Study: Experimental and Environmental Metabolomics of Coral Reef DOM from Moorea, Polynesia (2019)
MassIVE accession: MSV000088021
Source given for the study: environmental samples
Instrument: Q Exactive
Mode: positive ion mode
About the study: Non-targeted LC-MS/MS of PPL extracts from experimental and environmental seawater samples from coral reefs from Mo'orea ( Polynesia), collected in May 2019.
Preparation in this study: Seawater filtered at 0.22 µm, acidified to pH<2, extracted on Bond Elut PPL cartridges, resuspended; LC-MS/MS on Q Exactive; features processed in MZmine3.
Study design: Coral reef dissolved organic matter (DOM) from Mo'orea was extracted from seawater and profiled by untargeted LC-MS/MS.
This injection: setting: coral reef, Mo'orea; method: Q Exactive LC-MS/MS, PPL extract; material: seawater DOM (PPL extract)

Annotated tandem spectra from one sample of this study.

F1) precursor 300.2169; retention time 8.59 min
strong (>30%): 123.081 [C8H11O+] 265.122
medium (5-30%): 81.070 [C6H9+] 83.049 [C5H7O+] 85.065 [C5H9O+] 91.054 [C7H7+] 95.085 [C7H11+] 97.065 [C6H9O+] 107.086 [C8H11+] 109.101 [C8H13+] 111.044 [C6H7O2+] 119.086 [C9H11+] 121.101 [C9H13+] 133.101 [C10H13+] 137.096 [C9H13O+] 149.096 [C10H13O+] 153.055 [C8H9O3+] 159.117 [C12H15+] 167.107 [C10H15O2+] 173.133 [C13H17+] 175.112 181.068 183.102 [C10H15O3+] 195.138 [C12H19O2+] 201.164 [C15H21+ (CH9NO4 lost)] 207.102 207.138 [C13H19O2+ (C3H11NO2 lost)] 219.138 [C14H19O2+ (C2H11NO2 lost)] 223.079 223.133 [C13H19O3+ (C3H11NO lost)] 247.135 247.170 [C16H23O2+ (2 H2O + NH3 lost)] 251.165 [C15H23O3+ (CH7NO lost)] 265.148 265.180 [C16H25O3+ (H2O + NH3 lost)] 283.154
Interpretation: C16H30NO4+; most likely C16H26O4 as [M+NH4]+. No structure assigned.

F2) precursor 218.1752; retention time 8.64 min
strong (>30%): 156.138 [C9H18NO+ (C2H6O2 lost)] 174.149 [C9H20NO2+ (C2H4O lost)]
medium (5-30%): 100.076 [C5H10NO+] 118.086 [C5H12NO2+] 218.175 [C11H24NO3+ (precursor)]
weak (<5%): 200.165 [C11H22NO2+ (H2O lost)]
Interpretation: The ion is C11H24NO3+.

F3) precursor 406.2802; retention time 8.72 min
strong (>30%): 89.060 [C4H9O2+] 95.049 [C6H7O+] 151.097 [C6H15O4+] 165.091 [C10H13O2+] 183.102 [C10H15O3+] 207.159 [C10H23O4+]
medium (5-30%): 93.070 [C7H9+] 95.086 [C7H11+] 97.065 [C6H9O+] 105.070 [C8H9+] 107.086 [C8H11+] 109.065 [C7H9O+] 109.101 [C8H13+] 119.086 [C9H11+] 123.080 [C8H11O+] 127.075 [C7H11O2+] 133.086 [C6H13O3+] 137.096 [C9H13O+] 139.075 [C8H11O2+] 145.122 [C8H17O2+] 147.080 [C10H11O+] 199.133 [C11H19O3+] 200.128 [C10H18NO3+] 217.143 [C11H21O4+]
weak (<5%): 81.070 [C6H9+] 101.060 101.096 [C6H13O+] 111.080 [C7H11O+] 121.101 153.091 155.107
Interpretation: C20H40NO7+; most likely C20H36O7 as [M+NH4]+. No structure assigned.

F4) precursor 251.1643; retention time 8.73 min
strong (>30%): 95.086 [C7H11+] 105.070 [C8H9+] 107.086 [C8H11+] 109.101 [C8H13+] 121.101 [C9H13+] 131.086 [C10H11+] 133.101 [C10H13+] 145.101 [C11H13+] 147.117 [C11H15+] 173.133 [C13H17+ (C2H6O3 lost)] 175.112 [C12H15O+ (C3H8O2 lost)] 191.143 [C13H19O+ (C2H4O2 lost)] 233.154 [C15H21O2+ (H2O lost)] 251.165 [C15H23O3+ (precursor)]
medium (5-30%): 81.070 [C6H9+] 83.049 [C5H7O+] 93.070 [C7H9+] 95.049 [C6H7O+] 99.044 [C5H7O2+] 109.065 [C7H9O+] 119.086 [C9H11+] 123.080 [C8H11O+] 123.117 [C9H15+] 135.080 [C9H11O+] 149.096 [C10H13O+] 151.112 [C10H15O+] 157.101 [C12H13+ (C3H10O3 lost)] 159.117 [C12H15+ (C3H8O3 lost)] 163.112 [C11H15O+ (C4H8O2 lost)] 172.141 177.127 [C12H17O+ (C3H6O2 lost)] 187.148 [C14H19+ (CH2O2 + H2O lost)] 193.122 [C12H17O2+ (C3H6O lost)] 205.122 [C13H17O2+ (C2H6O lost)] 205.159 [C14H21O+ (CH2O2 lost)] 215.143 [C15H19O+ (2 H2O lost)]
Interpretation: The ion is C15H23O3+.

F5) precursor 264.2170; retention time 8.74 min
strong (>30%): 115.075 [C6H11O2+] 115.112 [C7H15O+] 187.148 219.138 247.169
medium (5-30%): 75.044 [C3H7O2+] 97.065 [C6H9O+] 117.091 [C6H13O2+] 133.086 [C6H13O3+] 159.117 171.117 173.154 [C10H21O2+ (C3H9NO2 lost)] 185.132 189.127 203.143 229.159 237.149 247.134 247.191 [C13H27O4+ (NH3 lost)]
weak (<5%): 87.080 97.101 119.086 161.096 187.113 201.127 211.149 229.123 246.156
Interpretation: C13H30NO4+; most likely C13H26O4 as [M+NH4]+. No structure assigned.

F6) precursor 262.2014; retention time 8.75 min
strong (>30%): 156.138 [C9H18NO+] 200.165 [C11H22NO2+ (C2H6O2 lost)]
medium (5-30%): 88.039 [C3H6NO2+] 100.076 [C5H10NO+] 113.060 [C6H9O2+] 115.075 [C6H11O2+] 144.102 [C7H14NO2+] 245.175 [C13H25O4+ (NH3 lost)]
weak (<5%): 81.070 163.148 [C12H19+ (CH9NO4 lost)]
Interpretation: The ion is C13H28NO4+. Class: Carboxylic acids and derivatives.

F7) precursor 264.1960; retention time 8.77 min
strong (>30%): 115.075 [C6H11O2+] 159.117 [C12H15+] 187.148 [C14H19+ (C2H7NO2 lost)] 219.138 [C14H19O2+ (C2H7N lost)] 237.149 247.169 [C16H23O2+ (NH3 lost)]
medium (5-30%): 97.065 [C6H9O+] 115.112 [C7H15O+] 119.086 [C9H11+] 161.096 [C11H13O+] 171.117 [C13H15+ (C3H11NO2 lost)] 173.154 [C10H21O2+ (C6H5N lost)] 185.133 [C14H17+ (C2H9NO2 lost)] 189.127 [C13H17O+ (C3H9NO lost)] 201.127 [C14H17O+ (C2H9NO lost)] 203.143 [C14H19O+ (C2H7NO lost)] 211.148 [C16H19+ (2 H2O + NH3 lost)] 229.159 [C16H21O+ (H2O + NH3 lost)] 247.191 264.197 [C16H26NO2+ (precursor)]
weak (<5%): 75.044 117.091 157.102 173.132 183.117 196.125 246.156
Interpretation: The ion is C16H26NO2+.

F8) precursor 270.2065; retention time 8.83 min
strong (>30%): 175.148 [C13H19+ (C2H9NO3 lost)] 217.159 [C15H21O+ (2 H2O + NH3 lost)] 235.169 [C15H23O2+ (H2O + NH3 lost)]
medium (5-30%): 81.070 [C6H9+] 95.086 [C7H11+] 97.065 [C6H9O+] 105.070 [C8H9+] 107.086 [C8H11+] 109.101 [C8H13+] 119.086 [C9H11+] 121.065 [C8H9O+] 121.101 [C9H13+] 133.101 [C10H13+] 135.117 [C10H15+] 147.117 [C11H15+] 157.101 [C12H13+] 159.117 [C12H15+] 161.096 173.133 [C13H17+ (C2H11NO3 lost)] 179.107 189.164 [C14H21+ (CH7NO3 lost)] 199.148 [C15H19+ (H9NO3 lost)] 253.180 [C15H25O3+ (NH3 lost)]
weak (<5%): 93.070 [C7H9+] 109.065 111.080 123.080 [C8H11O+] 127.075 137.096 165.091 165.127 [C11H17O+] 171.117 [C13H15+ (C2H13NO3 lost)] 175.112 [C12H15O+ (C3H13NO2 lost)] 177.127 [C12H17O+ (C3H11NO2 lost)]
Interpretation: C15H28NO3+; most likely C15H24O3 as [M+NH4]+. No structure assigned.
